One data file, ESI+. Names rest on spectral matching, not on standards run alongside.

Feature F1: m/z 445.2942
| 445.2947 | 974 | = C27H41O5+ (precursor)
| 427.2841 | 560 | = C27H39O4+
| 409.2747 | 183 | = C27H37O3+
| 375.1298 | 84 |
| 371.2213 | 1000 | = C23H31O4+
| 331.2238 | 88 |
| 329.2103 | 115 |
| 301.1792 | 338 | = C19H25O3+
| 283.1680 | 98 |
| 169.0617 | 69 |
| 165.1273 | 237 | = C11H17O+
| 123.0805 | 66 | = C8H11O+
| 99.0809 | 151 | = C6H11O+
| 97.0651 | 79 | = C6H9O+
| 81.0706 | 81 | = C6H9+
| 75.9896 | 69 |
| 69.0705 | 92 | = C5H9+
| 64.0186 | 61 |
Identity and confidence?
Ion formula C27H41O5+; adduct and structure open. Confidence 1.00. RT 266 s.

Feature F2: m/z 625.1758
| 625.1818 | 65 | = C28H33O16+ (precursor)
| 607.2742 | 350 |
| 554.9554 | 62 |
| 486.1860 | 200 |
| 479.1175 | 1000 | = C22H23O12+
| 470.1886 | 77 |
| 468.1781 | 103 | = C26H28O8+•
| 461.1084 | 323 | = C22H21O11+
| 460.2070 | 89 |
| 443.0965 | 214 | = C22H19O10+
| 425.0870 | 118 |
| 413.0866 | 76 | = C21H17O9+
| 400.1869 | 84 |
| 399.3849 | 64 |
| 383.0769 | 113 | = C20H15O8+
| 359.0756 | 301 | = C18H15O8+
| 319.1905 | 60 | = C19H27O4+
| 317.0650 | 89 | = C16H13O7+
What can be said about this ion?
Ion formula C28H33O16+; adduct and structure open. Confidence 1.00. RT 254 s.

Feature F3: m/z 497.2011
| 497.1997 | 1000 | = C24H33O11+ (precursor)
| 365.1587 | 307 | = C19H25O7+
| 349.1640 | 50 | = C19H25O6+
| 347.1485 | 163 | = C19H23O6+
| 329.1376 | 418 | = C19H21O5+
| 319.1537 | 104 | = C18H23O5+
| 301.1430 | 664 | = C18H21O4+
| 285.1477 | 34 |
| 283.1328 | 81 | = C18H19O3+
| 273.1480 | 202 | = C17H21O3+
| 271.1320 | 65 |
| 259.1318 | 42 |
| 257.1537 | 70 | = C17H21O2+
| 255.1369 | 115 |
| 245.1531 | 56 | = C16H21O2+
| 241.1214 | 38 |
| 232.1090 | 134 | = C14H16O3+•
| 151.0751 | 55 | = C9H11O2+
Best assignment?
C24H33O11+; most likely C24H32O11 as [M+H]+. No structure assigned. Confidence 0.90. RT 254 s.

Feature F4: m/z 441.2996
| 441.2988 | 734 | = C28H41O4+ (precursor)
| 423.2886 | 248 | = C28H39O3+
| 371.2207 | 94 |
| 353.2104 | 197 | = C23H29O3+
| 339.1960 | 78 | = C22H27O3+
| 331.2262 | 128 | = C21H31O3+
| 329.2104 | 1000 | = C21H29O3+
| 311.1998 | 504 | = C21H27O2+
| 301.1794 | 246 | = C19H25O3+
| 299.1632 | 78 |
| 293.1891 | 100 |
| 283.1682 | 131 |
| 253.1583 | 79 | = C18H21O+
| 207.1008 | 77 | = C12H15O3+
| 173.1322 | 469 | = C13H17+
| 113.0962 | 80 | = C7H13O+
| 111.0806 | 313 | = C7H11O+
| 83.0860 | 151 | = C6H11+
Which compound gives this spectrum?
Ion formula C28H41O4+; adduct and structure open. Confidence 0.97. RT 278 s.

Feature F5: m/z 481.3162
| 463.3048 | 81 | = C27H43O6+
| 445.2941 | 1000 | = C27H41O5+
| 427.2835 | 437 | = C27H39O4+
| 409.2726 | 171 |
| 371.2209 | 760 |
| 353.2105 | 75 |
| 331.2256 | 78 |
| 319.1898 | 96 | = C19H27O4+
| 303.1946 | 100 |
| 301.1788 | 147 |
| 283.1687 | 117 |
| 165.1271 | 750 | = C11H17O+
| 125.0960 | 182 | = C8H13O+
| 107.0857 | 82 | = C8H11+
| 99.0807 | 144 | = C6H11O+
| 97.0650 | 86 | = C6H9O+
| 81.0703 | 105 | = C6H9+
| 69.0705 | 127 | = C5H9+
Identity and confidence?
[M+H]+, C27H44O7, CC(C)(O)CCC(O)C(C)(O)C1CCC2(O)C3=CC(=O)C4CC(O)C(O)CC4(C)C3CCC12C, Ecdysterone [level 2] Could also be CC(C)(O)CCC(O)C(C)(O)C1CCC2(O)C3=C(CCC12C)C1(C)CC(O)C(O)CC1C(=O)C3. RT 262 s.

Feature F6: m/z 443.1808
| 443.1791 | 1000 | = C23H27N2O7+ (precursor)
| 425.2607 | 122 |
| 425.1701 | 562 | = C23H25N2O6+
| 415.1864 | 122 | = C22H27N2O6+
| 398.1592 | 331 | = C22H24NO6+
| 397.1757 | 271 | = C22H25N2O5+
| 380.1474 | 95 |
| 379.1625 | 79 | = C19H25NO7+•
| 299.1619 | 55 |
| 290.1010 | 337 |
| 276.1231 | 97 | = C15H18NO4+
| 272.0911 | 166 | = C15H14NO4+
| 270.0759 | 140 | = C15H12NO4+
| 258.1119 | 181 | = C15H16NO3+
| 244.0956 | 59 |
| 236.0904 | 66 |
| 218.0807 | 189 | = C12H12NO3+
| 154.0860 | 243 | = C8H12NO2+
What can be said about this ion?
C23H27N2O7+; most likely C23H26N2O7 as [M+H]+. No structure assigned. Confidence 0.93. RT 252 s.

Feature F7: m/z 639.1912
| 639.1839 | 83 |
| 493.1338 | 1000 | = C23H25O12+
| 475.1231 | 468 | = C23H23O11+
| 457.1122 | 286 | = C23H21O10+
| 427.1029 | 121 | = C22H19O9+
| 411.1061 | 64 |
| 399.0409 | 43 | = C12H15O15+
| 397.0912 | 133 | = C21H17O8+
| 373.0912 | 352 | = C19H17O8+
| 343.0797 | 110 |
| 331.0799 | 74 |
| 314.7209 | 35 |
| 188.0720 | 39 |
| 162.1211 | 40 |
| 97.9549 | 34 |
| 96.9885 | 35 |
Best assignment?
C29H35O16+; most likely C29H34O16 as [M+H]+. No structure assigned. Confidence 0.99. RT 276 s.

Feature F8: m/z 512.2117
| 495.1854 | 1000 | = C24H31O11+
| 363.1429 | 248 |
| 345.1326 | 234 | = C19H21O6+
| 317.1374 | 134 |
| 299.1272 | 85 | = C18H19O4+
| 289.1429 | 96 | = C17H21O4+
| 273.1480 | 127 | = C17H21O3+
| 271.1320 | 172 |
| 261.1490 | 33 |
| 255.1373 | 70 | = C17H19O2+
| 245.1534 | 73 | = C16H21O2+
| 243.1375 | 128 | = C16H19O2+
| 233.1172 | 57 | = C14H17O3+
| 229.0865 | 33 |
| 227.1424 | 39 |
| 203.1063 | 134 | = C13H15O2+
| 201.0900 | 59 |
| 71.0500 | 32 |
Annotation?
C24H34NO11+; most likely C24H30O11 as [M+NH4]+. No structure assigned. Confidence 0.99. RT 257 s.
Chance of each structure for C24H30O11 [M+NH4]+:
- CC(C)c1oc(=O)cc2c1C(OC1OCC(O)C(O)C1O)C1OC(=O)C3(C)C(O)C4OC4C2(C)C13 0.32
- CC(C)c1oc(=O)cc2c1C(OC1OCC(O)(CO)C1O)C1OC(=O)C3(C)C(O)C4OC4C2(C)C13 (in silico) 0.04
- not listed 0.64

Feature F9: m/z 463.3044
| 463.3054 | 56 | = C27H43O6+ (precursor)
| 445.2948 | 99 | = C27H41O5+
| 427.2840 | 147 | = C27H39O4+
| 409.2716 | 239 |
| 358.1425 | 31 |
| 353.2101 | 71 |
| 329.2100 | 105 |
| 303.1962 | 77 | = C19H27O3+
| 301.1792 | 1000 | = C19H25O3+
| 299.1638 | 48 |
| 283.1682 | 90 |
| 165.1272 | 52 | = C11H17O+
| 143.1066 | 61 | = C8H15O2+
| 127.1116 | 40 | = C8H15O+
| 125.0962 | 110 | = C8H13O+
| 109.1013 | 59 | = C8H13+
| 99.0808 | 252 | = C6H11O+
| 81.0704 | 120 | = C6H9+
What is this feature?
Ion formula C27H43O6+; adduct and structure open. Confidence 1.00. RT 264 s.

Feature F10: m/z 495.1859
| 495.1861 | 1000 | = C24H31O11+ (precursor)
| 363.1430 | 602 | = C19H23O7+
| 345.1337 | 347 | = C19H21O6+
| 317.1378 | 184 | = C18H21O5+
| 299.1268 | 86 |
| 289.1432 | 225 | = C17H21O4+
| 273.1477 | 277 |
| 271.1330 | 435 | = C17H19O3+
| 255.1375 | 176 | = C17H19O2+
| 245.1532 | 174 | = C16H21O2+
| 243.1367 | 307 |
| 233.1160 | 140 |
| 229.0853 | 77 | = C14H13O3+
| 227.1428 | 153 | = C16H19O+
| 211.1480 | 89 | = C16H19+
| 203.1065 | 339 | = C13H15O2+
| 201.0911 | 127 | = C13H13O2+
| 69.0342 | 108 | = C4H5O+
What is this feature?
C24H31O11+; most likely C24H30O11 as [M+H]+. No structure assigned. Confidence 0.97. RT 250 s.
Chance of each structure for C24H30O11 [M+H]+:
- CC(C)c1oc(=O)cc2c1C(OC1OCC(O)C(O)C1O)C1OC(=O)C3(C)C(O)C4OC4C2(C)C13 0.35
- not listed 0.65

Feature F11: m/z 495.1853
| 495.1852 | 1000 | = C24H31O11+ (precursor)
| 363.1430 | 870 | = C19H23O7+
| 345.1323 | 440 |
| 317.1385 | 365 | = C18H21O5+
| 299.1262 | 211 |
| 289.1425 | 383 |
| 273.1475 | 360 |
| 271.1326 | 507 | = C17H19O3+
| 255.1379 | 214 | = C17H19O2+
| 245.1534 | 295 | = C16H21O2+
| 243.1377 | 494 | = C16H19O2+
| 233.1171 | 224 | = C14H17O3+
| 227.1420 | 225 |
| 203.1062 | 487 | = C13H15O2+
| 201.0904 | 232 | = C13H13O2+
| 175.1115 | 146 | = C12H15O+
| 71.0497 | 152 | = C4H7O+
| 69.0341 | 156 | = C4H5O+
Annotation?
C24H31O11+; most likely C24H30O11 as [M+H]+. No structure assigned. Confidence 0.98. RT 260 s.
Chance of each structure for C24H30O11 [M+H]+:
- CC(C)c1oc(=O)cc2c1C(OC1OCC(O)C(O)C1O)C1OC(=O)C3(C)C(O)C4OC4C2(C)C13 0.35
- not listed 0.65

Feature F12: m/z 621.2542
| 621.2541 | 953 | = C31H32F3N8O3+ (precursor)
| 603.2446 | 67 | = C31H30F3N8O2+
| 484.1699 | 297 |
| 480.1744 | 48 | = C24H21F3N7O+
| 468.1761 | 71 |
| 458.1873 | 34 |
| 442.1964 | 1000 | = C22H23F3N7+
| 220.8228 | 30 |
| 186.1451 | 34 |
Which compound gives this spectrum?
Level 4: C31H31F3N8O3 | [M+H]+. RT 259 s.

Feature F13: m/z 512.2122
| 495.1855 | 1000 | = C24H31O11+
| 418.3932 | 43 |
| 363.1430 | 171 | = C19H23O7+
| 345.1323 | 230 |
| 337.3927 | 68 |
| 337.3608 | 50 |
| 325.4013 | 44 |
| 317.1378 | 186 | = C18H21O5+
| 299.1279 | 85 | = C18H19O4+
| 289.1427 | 86 | = C17H21O4+
| 273.1482 | 109 | = C17H21O3+
| 271.1330 | 170 | = C17H19O3+
| 255.1372 | 92 | = C17H19O2+
| 243.1378 | 75 | = C16H19O2+
| 227.1437 | 52 | = C16H19O+
| 203.1067 | 90 | = C13H15O2+
| 201.0903 | 49 | = C13H13O2+
| 175.1119 | 52 | = C12H15O+
Identity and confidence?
C24H34NO11+; most likely C24H30O11 as [M+NH4]+. No structure assigned. Confidence 0.97. RT 255 s.
Chance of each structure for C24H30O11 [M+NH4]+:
- CC(C)c1oc(=O)cc2c1C(OC1OCC(O)C(O)C1O)C1OC(=O)C3(C)C(O)C4OC4C2(C)C13 0.32
- CC(C)c1oc(=O)cc2c1C(OC1OCC(O)(CO)C1O)C1OC(=O)C3(C)C(O)C4OC4C2(C)C13 (in silico) 0.04
- not listed 0.64

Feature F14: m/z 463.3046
| 463.3044 | 60 | = C27H43O6+ (precursor)
| 445.2941 | 102 | = C27H41O5+
| 427.2834 | 148 | = C27H39O4+
| 409.2727 | 243 |
| 353.2103 | 68 |
| 329.2102 | 107 |
| 303.1947 | 75 | = C19H27O3+
| 301.1791 | 1000 | = C19H25O3+
| 299.1625 | 38 |
| 283.1688 | 98 |
| 265.1579 | 25 |
| 165.1271 | 48 | = C11H17O+
| 143.1064 | 72 | = C8H15O2+
| 127.1116 | 36 |
| 125.0960 | 101 | = C8H13O+
| 109.1013 | 59 | = C8H13+
| 99.0806 | 304 | = C6H11O+
| 81.0703 | 149 | = C6H9+
Identity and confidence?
Ion formula C27H43O6+; adduct and structure open. Likely class: Steroids and steroid derivatives. Confidence 1.00. RT 262 s.

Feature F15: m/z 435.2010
| 331.1538 | 75 | = C19H23O5+
| 313.1426 | 101 |
| 287.1284 | 166 | = C17H19O4+
| 207.1012 | 1000 | = C12H15O3+
| 189.0906 | 546 | = C12H13O2+
| 183.7921 | 61 |
| 175.0756 | 83 | = C11H11O2+
| 161.0599 | 235 | = C10H9O2+
| 151.0754 | 202 | = C9H11O2+
| 137.0594 | 133 | = C8H9O2+
| 64.9996 | 47 |
Identity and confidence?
C23H31O8+; most likely C23H30O8 as [M+H]+. No structure assigned. Confidence 0.75. RT 254 s.
Chance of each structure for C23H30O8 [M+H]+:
- COc1cc(C2Oc3c(OC)cc(CCCO)cc3C2CO)ccc1OC(CO)CO 0.26
- COc1cc(C2Oc3c(OC)cc(CCCO)cc3C2CO)ccc1OC(O)CCO 0.05
- not listed 0.69

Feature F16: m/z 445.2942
| 445.2939 | 876 | = C27H41O5+ (precursor)
| 427.2835 | 516 | = C27H39O4+
| 409.2730 | 165 | = C27H37O3+
| 371.2208 | 1000 | = C23H31O4+
| 353.2101 | 69 |
| 331.2262 | 94 | = C21H31O3+
| 329.2102 | 93 |
| 313.2160 | 61 | = C21H29O2+
| 301.1792 | 357 | = C19H25O3+
| 283.1685 | 86 | = C19H23O2+
| 249.1474 | 59 |
| 165.1271 | 225 | = C11H17O+
| 127.1115 | 51 | = C8H15O+
| 123.0804 | 52 | = C8H11O+
| 99.0806 | 207 | = C6H11O+
| 97.0651 | 79 | = C6H9O+
| 81.0703 | 106 | = C6H9+
| 69.0705 | 107 | = C5H9+
Which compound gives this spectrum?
Ion formula C27H41O5+; adduct and structure open. Confidence 1.00. RT 262 s.

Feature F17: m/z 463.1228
| 463.1239 | 920 | = C22H23O11+ (precursor)
| 445.1926 | 105 |
| 445.1118 | 786 | = C22H21O10+
| 427.1910 | 26 |
| 427.1016 | 668 | = C22H19O9+
| 409.0910 | 211 | = C22H17O8+
| 397.0910 | 293 | = C21H17O8+
| 385.0907 | 37 |
| 381.0973 | 123 | = C21H17O7+
| 373.0919 | 143 | = C19H17O8+
| 367.0797 | 249 |
| 353.1021 | 52 | = C20H17O6+
| 343.0806 | 1000 | = C18H15O7+
| 341.0656 | 48 | = C18H13O7+
| 331.8779 | 23 |
| 325.0706 | 59 | = C18H13O6+
| 313.0704 | 255 | = C17H13O6+
| 242.2744 | 22 |
What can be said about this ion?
Ion formula C22H23O11+; adduct and structure open. Confidence 1.00. RT 274 s.

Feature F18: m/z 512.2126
| 495.1854 | 1000 | = C24H31O11+
| 363.1433 | 101 | = C19H23O7+
| 350.2042 | 59 |
| 350.1666 | 38 |
| 345.1318 | 215 |
| 337.3726 | 59 |
| 317.1363 | 129 |
| 299.1287 | 59 | = C18H19O4+
| 289.1434 | 82 | = C17H21O4+
| 273.1488 | 129 | = C17H21O3+
| 271.1321 | 130 | = C17H19O3+
| 255.1373 | 59 | = C17H19O2+
| 245.1531 | 63 | = C16H21O2+
| 243.1379 | 93 | = C16H19O2+
| 232.1099 | 37 |
| 227.1438 | 48 | = C16H19O+
| 203.1065 | 124 | = C13H15O2+
| 175.1114 | 38 |
Identity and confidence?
C24H34NO11+; most likely C24H30O11 as [M+NH4]+. No structure assigned. Confidence 0.98. RT 252 s.
Chance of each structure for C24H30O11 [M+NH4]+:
- CC(C)c1oc(=O)cc2c1C(OC1OCC(O)C(O)C1O)C1OC(=O)C3(C)C(O)C4OC4C2(C)C13 0.32
- CC(C)c1oc(=O)cc2c1C(OC1OCC(O)(CO)C1O)C1OC(=O)C3(C)C(O)C4OC4C2(C)C13 (in silico) 0.04
- not listed 0.64

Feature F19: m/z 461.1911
| 461.1902 | 974 | = C23H29N2O8+ (precursor)
| 443.1811 | 734 | = C23H27N2O7+
| 425.1707 | 377 | = C23H25N2O6+
| 415.1858 | 1000 | = C22H27N2O6+
| 398.1592 | 212 | = C22H24NO6+
| 397.1752 | 500 | = C22H25N2O5+
| 337.3111 | 152 |
| 321.1442 | 200 | = C16H21N2O5+
| 303.1343 | 206 | = C16H19N2O4+
| 290.1019 | 628 | = C15H16NO5+
| 276.1229 | 268 | = C15H18NO4+
| 275.1382 | 210 | = C15H19N2O3+
| 272.0913 | 461 | = C15H14NO4+
| 258.1122 | 284 | = C15H16NO3+
| 166.0496 | 277 | = C8H8NO3+
| 154.0860 | 462 | = C8H12NO2+
| 141.0543 | 222 | = C7H9O3+
| 113.0596 | 167 | = C6H9O2+
Which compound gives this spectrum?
Ion formula C23H29N2O8+; adduct and structure open. Confidence 0.95. RT 251 s.

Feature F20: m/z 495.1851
| 495.1846 | 948 | = C24H31O11+ (precursor)
| 363.1429 | 1000 | = C19H23O7+
| 345.1326 | 509 | = C19H21O6+
| 317.1379 | 353 | = C18H21O5+
| 299.1268 | 254 |
| 289.1425 | 373 |
| 273.1477 | 375 |
| 271.1321 | 641 | = C17H19O3+
| 255.1372 | 284 |
| 245.1529 | 335 | = C16H21O2+
| 243.1375 | 521 | = C16H19O2+
| 233.1170 | 195 | = C14H17O3+
| 227.1426 | 257 | = C16H19O+
| 203.1062 | 500 | = C13H15O2+
| 201.0907 | 287 | = C13H13O2+
| 173.0958 | 166 | = C12H13O+
| 71.0497 | 167 | = C4H7O+
| 69.0340 | 159 | = C4H5O+
Annotation?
C24H31O11+; most likely C24H30O11 as [M+H]+. No structure assigned. Confidence 0.98. RT 258 s.
Chance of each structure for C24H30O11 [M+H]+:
- CC(C)c1oc(=O)cc2c1C(OC1OCC(O)C(O)C1O)C1OC(=O)C3(C)C(O)C4OC4C2(C)C13 0.35
- not listed 0.65

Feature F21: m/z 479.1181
| 479.1213 | 907 | = C22H23O12+ (precursor)
| 461.1068 | 872 | = C22H21O11+
| 443.2781 | 88 |
| 443.0957 | 787 |
| 425.0878 | 212 | = C22H17O9+
| 413.0877 | 269 | = C21H17O9+
| 397.0927 | 128 | = C21H17O8+
| 389.0840 | 108 |
| 383.0754 | 271 | = C20H15O8+
| 359.0755 | 1000 | = C18H15O8+
| 341.0667 | 83 | = C18H13O7+
| 329.0643 | 310 |
| 319.1912 | 209 |
| 299.1956 | 80 |
| 299.1649 | 422 |
| 125.0962 | 82 | = C8H13O+
| 121.0320 | 222 |
| 81.0700 | 73 | = C6H9+
Annotation?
Ion formula C22H23O12+; adduct and structure open. Likely class: Flavonoids. Confidence 1.00. RT 262 s.

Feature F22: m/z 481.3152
| 463.3045 | 117 | = C27H43O6+
| 445.2941 | 1000 | = C27H41O5+
| 427.2836 | 444 | = C27H39O4+
| 409.2729 | 184 | = C27H37O3+
| 391.2619 | 76 |
| 371.2209 | 758 |
| 319.1897 | 87 | = C19H27O4+
| 303.1951 | 121 | = C19H27O3+
| 301.1791 | 142 |
| 283.1689 | 122 |
| 165.1271 | 727 | = C11H17O+
| 127.1116 | 74 | = C8H15O+
| 125.0960 | 165 | = C8H13O+
| 107.0856 | 74 | = C8H11+
| 99.0807 | 142 | = C6H11O+
| 97.0651 | 77 | = C6H9O+
| 81.0703 | 98 | = C6H9+
| 69.0705 | 119 | = C5H9+
What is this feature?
C27H44O7, seen as [M+H]+. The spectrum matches Ecdysterone, CC(C)(O)CCC(O)C(C)(O)C1CCC2(O)C3=CC(=O)C4CC(O)C(O)CC4(C)C3CCC12C (MSI level 2). The spectrum does not separate it from CC(C)(O)CCC(O)C(C)(O)C1CCC2(O)C3=C(CCC12C)C1(C)CC(O)C(O)CC1C(=O)C3. RT 263 s.

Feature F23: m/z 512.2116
| 495.1852 | 1000 | = C24H31O11+
| 363.1429 | 264 | = C19H23O7+
| 347.1472 | 49 |
| 345.1327 | 281 | = C19H21O6+
| 317.1377 | 166 | = C18H21O5+
| 299.1261 | 74 |
| 289.1424 | 113 |
| 273.1471 | 140 |
| 271.1324 | 180 | = C17H19O3+
| 255.1373 | 90 | = C17H19O2+
| 245.1530 | 67 | = C16H21O2+
| 243.1378 | 89 | = C16H19O2+
| 233.1176 | 50 | = C14H17O3+
| 227.1427 | 52 | = C16H19O+
| 203.1061 | 140 | = C13H15O2+
| 201.0903 | 40 | = C13H13O2+
| 175.1113 | 40 |
| 153.1277 | 43 | = C10H17O+
What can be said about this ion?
C24H34NO11+; most likely C24H30O11 as [M+NH4]+. No structure assigned. Confidence 0.99. RT 256 s.
Chance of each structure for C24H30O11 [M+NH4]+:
- CC(C)c1oc(=O)cc2c1C(OC1OCC(O)C(O)C1O)C1OC(=O)C3(C)C(O)C4OC4C2(C)C13 0.32
- CC(C)c1oc(=O)cc2c1C(OC1OCC(O)(CO)C1O)C1OC(=O)C3(C)C(O)C4OC4C2(C)C13 (in silico) 0.04
- not listed 0.64

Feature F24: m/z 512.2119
| 495.1854 | 1000 | = C24H31O11+
| 495.1127 | 60 |
| 363.1427 | 183 |
| 345.1330 | 199 | = C19H21O6+
| 317.1371 | 153 |
| 299.1266 | 77 |
| 289.1421 | 70 |
| 273.1473 | 125 |
| 271.1321 | 149 | = C17H19O3+
| 261.1489 | 36 |
| 255.1366 | 73 |
| 245.1553 | 57 |
| 243.1371 | 100 |
| 203.1061 | 128 | = C13H15O2+
| 201.0912 | 43 | = C13H13O2+
| 175.1106 | 56 |
| 155.0335 | 76 | = C7H7O4+
| 138.0912 | 56 |
Annotation?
C24H34NO11+; most likely C24H30O11 as [M+NH4]+. No structure assigned. Confidence 0.98. RT 261 s.
Chance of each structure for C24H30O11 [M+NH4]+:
- CC(C)c1oc(=O)cc2c1C(OC1OCC(O)C(O)C1O)C1OC(=O)C3(C)C(O)C4OC4C2(C)C13 0.32
- CC(C)c1oc(=O)cc2c1C(OC1OCC(O)(CO)C1O)C1OC(=O)C3(C)C(O)C4OC4C2(C)C13 (in silico) 0.04
- not listed 0.64

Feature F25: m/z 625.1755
| 625.1722 | 79 | = C28H33O16+ (precursor)
| 583.3216 | 23 |
| 479.1177 | 1000 | = C22H23O12+
| 461.1073 | 439 | = C22H21O11+
| 445.2778 | 23 |
| 443.0954 | 225 |
| 425.0861 | 56 |
| 413.0866 | 88 | = C21H17O9+
| 397.0896 | 30 |
| 389.0860 | 25 |
| 383.0739 | 89 |
| 359.0756 | 329 | = C18H15O8+
| 341.0652 | 38 |
| 329.0648 | 82 | = C17H13O7+
| 317.0654 | 66 | = C16H13O7+
| 85.0288 | 22 |
Identity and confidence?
Ion formula C28H33O16+; adduct and structure open. Confidence 1.00. RT 253 s.

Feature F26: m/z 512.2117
| 495.1853 | 1000 | = C24H31O11+
| 363.1428 | 235 |
| 345.1326 | 258 | = C19H21O6+
| 317.1378 | 193 | = C18H21O5+
| 299.1271 | 81 | = C18H19O4+
| 289.1425 | 110 |
| 273.1478 | 140 | = C17H21O3+
| 271.1322 | 174 | = C17H19O3+
| 255.1372 | 82 | = C17H19O2+
| 245.1530 | 65 | = C16H21O2+
| 243.1377 | 110 | = C16H19O2+
| 233.1164 | 49 | = C14H17O3+
| 227.1430 | 62 | = C16H19O+
| 203.1060 | 121 | = C13H15O2+
| 201.0907 | 43 | = C13H13O2+
| 175.1117 | 44 | = C12H15O+
| 115.0391 | 39 |
| 71.0495 | 34 |
Which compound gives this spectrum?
C24H34NO11+; most likely C24H30O11 as [M+NH4]+. No structure assigned. Confidence 0.99. RT 260 s.
Chance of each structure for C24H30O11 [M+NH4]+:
- CC(C)c1oc(=O)cc2c1C(OC1OCC(O)C(O)C1O)C1OC(=O)C3(C)C(O)C4OC4C2(C)C13 0.32
- CC(C)c1oc(=O)cc2c1C(OC1OCC(O)(CO)C1O)C1OC(=O)C3(C)C(O)C4OC4C2(C)C13 (in silico) 0.04
- not listed 0.64

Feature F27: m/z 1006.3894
| 495.1848 | 1000 | = C34H25NO3+•
| 363.1427 | 112 |
| 345.1323 | 145 |
| 317.1382 | 66 | = C18H21O5+
| 299.1265 | 21 |
| 289.1432 | 35 |
| 273.1487 | 32 |
| 271.1324 | 38 |
| 255.1376 | 22 |
| 203.1062 | 28 |
What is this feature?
C48H64NO22+; most likely C24H30O11 as [2M+NH4]+. No structure assigned. Another ion of the same compound would help confirm this. Confidence 0.91. RT 260 s.

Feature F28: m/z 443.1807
| 443.1797 | 1000 | = C23H27N2O7+ (precursor)
| 425.1698 | 540 | = C23H25N2O6+
| 415.1854 | 145 | = C22H27N2O6+
| 398.1588 | 296 | = C22H24NO6+
| 397.1750 | 292 | = C22H25N2O5+
| 380.1486 | 92 | = C22H22NO5+
| 379.1662 | 63 | = C22H23N2O4+
| 290.1014 | 312 |
| 288.0854 | 92 |
| 276.1227 | 73 | = C15H18NO4+
| 272.0914 | 167 | = C15H14NO4+
| 270.0764 | 123 | = C15H12NO4+
| 258.1118 | 135 | = C15H16NO3+
| 244.0959 | 69 |
| 236.0911 | 64 | = C12H14NO4+
| 218.0808 | 172 | = C12H12NO3+
| 208.0960 | 45 | = C11H14NO3+
| 154.0859 | 228 | = C8H12NO2+
Which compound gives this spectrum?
C23H27N2O7+; most likely C23H26N2O7 as [M+H]+. No structure assigned. Confidence 0.93. RT 253 s.

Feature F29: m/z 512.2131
| 495.1853 | 1000 | = C24H31O11+
| 466.8755 | 48 |
| 400.3448 | 46 |
| 363.1426 | 120 |
| 350.2056 | 67 |
| 350.1671 | 342 |
| 349.1640 | 103 | = C19H25O6+
| 345.1329 | 158 | = C19H21O6+
| 317.1383 | 144 | = C18H21O5+
| 289.1396 | 46 |
| 273.1481 | 82 | = C17H21O3+
| 272.1698 | 48 |
| 271.1322 | 126 | = C17H19O3+
| 255.1367 | 70 |
| 254.2719 | 51 |
| 243.1376 | 83 | = C16H19O2+
| 203.1056 | 52 |
| 177.0906 | 58 | = C11H13O2+
Annotation?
C24H34NO11+; most likely C24H30O11 as [M+NH4]+. No structure assigned. Confidence 0.93. RT 251 s.
Chance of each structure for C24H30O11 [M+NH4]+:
- CC(C)c1oc(=O)cc2c1C(OC1OCC(O)C(O)C1O)C1OC(=O)C3(C)C(O)C4OC4C2(C)C13 0.31
- CC(C)c1oc(=O)cc2c1C(OC1OCC(O)(CO)C1O)C1OC(=O)C3(C)C(O)C4OC4C2(C)C13 (in silico) 0.04
- not listed 0.65

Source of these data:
Sample origin: Podocarpus macrophyllus
MS platform: Orbitrap Fusion
Study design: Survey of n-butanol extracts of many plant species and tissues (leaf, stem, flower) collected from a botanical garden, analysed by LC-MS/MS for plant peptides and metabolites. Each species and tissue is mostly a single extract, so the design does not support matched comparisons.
Setting: botanical garden, adult live plants
Material: stem
Dataset: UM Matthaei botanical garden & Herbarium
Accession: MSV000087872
